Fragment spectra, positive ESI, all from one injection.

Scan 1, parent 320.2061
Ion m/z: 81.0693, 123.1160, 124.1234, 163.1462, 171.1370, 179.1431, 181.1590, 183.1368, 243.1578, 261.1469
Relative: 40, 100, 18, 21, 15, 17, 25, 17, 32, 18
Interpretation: Likely formula C15H26O6 ([M+NH4]+, ion C15H30NO6+). RT 198 s.
Peaks:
- 81.0693: C6H9+
- 123.1160: C9H15+
- 171.1370: C10H19O2+
- 179.1431: C12H19O+
- 183.1368: C11H19O2+
- 243.1578: C13H23O4+

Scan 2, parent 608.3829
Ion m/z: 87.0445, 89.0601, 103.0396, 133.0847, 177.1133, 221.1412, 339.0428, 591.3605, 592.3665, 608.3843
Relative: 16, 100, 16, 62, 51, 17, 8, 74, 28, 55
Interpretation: The ion is C26H58NO14+. Class: Organooxygen compounds. RT 64 s.
Peaks:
- 87.0445: C4H7O2+
- 89.0601: C4H9O2+
- 103.0396: C4H7O3+
- 133.0847: C6H13O3+
- 177.1133: C11H15NO+•
- 221.1412: C13H19NO2+•
- 608.3843: C26H58NO14+ precursor

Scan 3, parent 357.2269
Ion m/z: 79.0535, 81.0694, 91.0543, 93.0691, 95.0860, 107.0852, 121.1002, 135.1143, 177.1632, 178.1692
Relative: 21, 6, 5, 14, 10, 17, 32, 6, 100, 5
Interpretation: Likely formula C19H32O6 ([M+H]+, ion C19H33O6+). RT 239 s.
Peaks:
- 79.0535: C6H7+
- 81.0694: C6H9+
- 91.0543: C7H7+
- 93.0691: C7H9+
- 95.0860: C7H11+
- 107.0852: C8H11+
- 121.1002: C9H13+
- 177.1632: C13H21+

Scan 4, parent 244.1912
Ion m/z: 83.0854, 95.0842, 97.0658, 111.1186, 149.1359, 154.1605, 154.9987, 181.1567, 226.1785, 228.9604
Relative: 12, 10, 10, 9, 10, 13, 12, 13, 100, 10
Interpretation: The ion is C13H26NO3+. RT 176 s.
Peaks:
- 83.0854: C6H11+
- 95.0842: C7H11+
- 226.1785: C13H24NO2+
Ranked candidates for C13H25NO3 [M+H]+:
- N-Undecanoylglycine, CCCCCCCCCCC(=O)NCC(=O)O 0.13
- not listed 0.87

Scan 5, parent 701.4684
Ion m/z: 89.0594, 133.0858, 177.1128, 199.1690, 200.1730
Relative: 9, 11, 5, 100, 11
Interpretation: The ion is C34H69O14+. Class: Fatty Acyls. RT 218 s.
Peaks:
- 89.0594: C4H9O2+
- 133.0858: C6H13O3+
- 199.1690: C12H23O2+

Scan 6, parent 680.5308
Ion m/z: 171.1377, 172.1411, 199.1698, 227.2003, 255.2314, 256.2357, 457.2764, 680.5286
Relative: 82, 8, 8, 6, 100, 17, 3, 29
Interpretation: Likely formula C36H70O10 ([M+NH4]+, ion C36H74NO10+). RT 419 s.
Peaks:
- 171.1377: C10H19O2+
- 227.2003: C14H27O2+
- 255.2314: C16H31O2+
- 680.5286: C36H74NO10+ precursor
Ranked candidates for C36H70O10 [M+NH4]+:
- CCCCCCCCCCCCCC(=O)OCCOCCOCCOCCOCCOCCOCCOC(=O)CCCCCCC (in silico) 0.20
- not listed 0.80

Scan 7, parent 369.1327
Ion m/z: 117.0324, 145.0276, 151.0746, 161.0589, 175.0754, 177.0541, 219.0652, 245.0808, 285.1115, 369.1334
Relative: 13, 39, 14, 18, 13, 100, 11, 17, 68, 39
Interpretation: Putatively curcumin (C21H20O6, [M+H]+): Oc1ccc(C=CC(=O)CC(=O)C=Cc2ccc(O)c(OC)c2)cc1OC Ambiguous: COc1cc(C=CC(=O)C=C(O)C=Cc2ccc(O)c(OC)c2)ccc1O fits too. Compound class: Diarylheptanoids. RT 238 s.
Peaks:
- 117.0324: C8H5O+
- 145.0276: C9H5O2+
- 151.0746: C9H11O2+
- 161.0589: C10H9O2+
- 175.0754: C11H11O2+
- 177.0541: C10H9O3+
- 219.0652: C12H11O4+
- 245.0808: C14H13O4+
- 285.1115: C17H17O4+
- 369.1334: C21H21O6+ precursor

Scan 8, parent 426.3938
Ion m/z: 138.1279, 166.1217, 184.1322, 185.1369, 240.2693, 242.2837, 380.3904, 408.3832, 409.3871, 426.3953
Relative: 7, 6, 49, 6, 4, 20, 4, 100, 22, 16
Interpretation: Likely formula C26H51NO3 ([M+H]+, ion C26H52NO3+). RT 741 s.
Peaks:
- 138.1279: C9H16N+
- 166.1217: C10H16NO+
- 184.1322: C10H18NO2+
- 242.2837: C16H36N+
- 408.3832: C26H50NO2+
- 426.3953: C26H52NO3+ precursor
Ranked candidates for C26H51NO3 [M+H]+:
- CCCCCCCCCCCCCCCCNC(=O)CCCCCCCCC(=O)O (in silico) 0.18
- not listed 0.82

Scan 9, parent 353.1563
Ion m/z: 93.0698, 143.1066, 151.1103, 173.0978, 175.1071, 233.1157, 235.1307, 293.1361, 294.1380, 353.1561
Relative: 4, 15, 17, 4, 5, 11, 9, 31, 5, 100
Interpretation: The ion is C16H26NaO7+. RT 167 s.
Peaks:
- 93.0698: C7H9+
- 143.1066: C8H15O2+
- 151.1103: C10H15O+
- 233.1157: C14H17O3+
- 293.1361: C16H21O5+
- 353.1561: C16H26NaO7+ precursor

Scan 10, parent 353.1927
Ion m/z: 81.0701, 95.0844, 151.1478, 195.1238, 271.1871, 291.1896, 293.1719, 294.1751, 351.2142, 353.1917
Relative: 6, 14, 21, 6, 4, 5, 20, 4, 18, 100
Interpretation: Likely formula C17H30O6 ([M+Na]+, ion C17H30NaO6+). RT 236 s.
Peaks:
- 81.0701: C6H9+
- 95.0844: C7H11+
- 151.1478: C11H19+
- 271.1871: C13H28NaO4+
- 293.1719: C15H26NaO4+
- 353.1917: C17H30NaO6+ precursor
Ranked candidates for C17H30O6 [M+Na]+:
- CCCCCCCCC(OC(C)=O)C(COC(C)=O)OC(C)=O (in silico) 0.05
- 2,2-bis(acetyloxymethyl)nonyl acetate, CCCCCCCC(COC(C)=O)(COC(C)=O)COC(C)=O 0.05
- not listed 0.90

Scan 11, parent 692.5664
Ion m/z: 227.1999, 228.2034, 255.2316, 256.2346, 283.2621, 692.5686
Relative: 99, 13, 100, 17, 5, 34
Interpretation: Likely formula C38H74O9 ([M+NH4]+, ion C38H78NO9+). RT 487 s.
Peaks:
- 227.1999: C14H27O2+
- 255.2316: C16H31O2+
- 283.2621: C18H35O2+
- 692.5686: C38H78NO9+ precursor
Ranked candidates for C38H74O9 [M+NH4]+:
- CCCCCCCCCCCCCC(=O)OCCOCCOCCOCCOCCOCCOC(=O)CCCCCCCCCCC (in silico) 0.22
- not listed 0.78

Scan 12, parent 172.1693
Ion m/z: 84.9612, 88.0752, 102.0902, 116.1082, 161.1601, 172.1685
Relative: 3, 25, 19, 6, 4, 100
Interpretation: Likely formula C10H21NO ([M+H]+, ion C10H22NO+). RT 202 s.
Peaks:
- 88.0752: C4H10NO+
- 102.0902: C5H12NO+
- 172.1685: C10H22NO+ precursor
Ranked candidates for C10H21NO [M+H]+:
- Decanamide, CCCCCCCCCC(N)=O 0.30
- N-hexylbutanamide, CCCCCCNC(=O)CCC 0.06
- N-octylacetamide, CCCCCCCCNC(C)=O 0.05
- not listed 0.59

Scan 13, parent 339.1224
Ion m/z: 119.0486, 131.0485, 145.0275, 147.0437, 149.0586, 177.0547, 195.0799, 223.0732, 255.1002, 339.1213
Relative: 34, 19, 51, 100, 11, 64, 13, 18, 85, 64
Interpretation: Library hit: Demethoxycurcumin; C20H18O5; [M+H]+; COc1cc(C=CC(=O)CC(=O)C=Cc2ccc(O)cc2)ccc1O. Class: Phenylpropanoids and polyketides > Diarylheptanoids. RT 236 s.
Peaks:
- 119.0486: C8H7O+ (*C=Cc1ccc(O)cc1)
- 131.0485: C9H7O+
- 145.0275: C9H5O2+
- 147.0437: C9H7O2+ coumaroyl acylium
- 149.0586: C9H9O2+
- 177.0547: C10H9O3+ feruloyl acylium
- 195.0799: C14H11O+
- 255.1002: C16H15O3+
- 339.1213: C20H19O5+ precursor

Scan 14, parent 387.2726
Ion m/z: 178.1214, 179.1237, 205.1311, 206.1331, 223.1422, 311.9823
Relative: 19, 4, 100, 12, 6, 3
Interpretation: The ion is C20H36N4NaO2+. RT 67 s.
Peaks:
- 178.1214: C11H16NO+
- 205.1311: C10H18N2NaO+

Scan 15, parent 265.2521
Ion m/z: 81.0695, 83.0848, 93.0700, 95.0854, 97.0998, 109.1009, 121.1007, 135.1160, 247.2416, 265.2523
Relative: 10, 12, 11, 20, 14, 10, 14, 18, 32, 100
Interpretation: The ion is C18H33O+. RT 294 s.
Peaks:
- 81.0695: C6H9+
- 83.0848: C6H11+
- 93.0700: C7H9+
- 95.0854: C7H11+
- 109.1009: C8H13+
- 121.1007: C9H13+
- 135.1160: C10H15+
- 247.2416: C18H31+
- 265.2523: C18H33O+ precursor

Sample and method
Species: Homo sapiens
Instrument: maXis
Study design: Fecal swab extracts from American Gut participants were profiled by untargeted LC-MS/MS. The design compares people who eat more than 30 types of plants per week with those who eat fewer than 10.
Extract: 90% ethanol-water
Material: feces (swab extract)
Dataset: AMG Veg 500 09222016
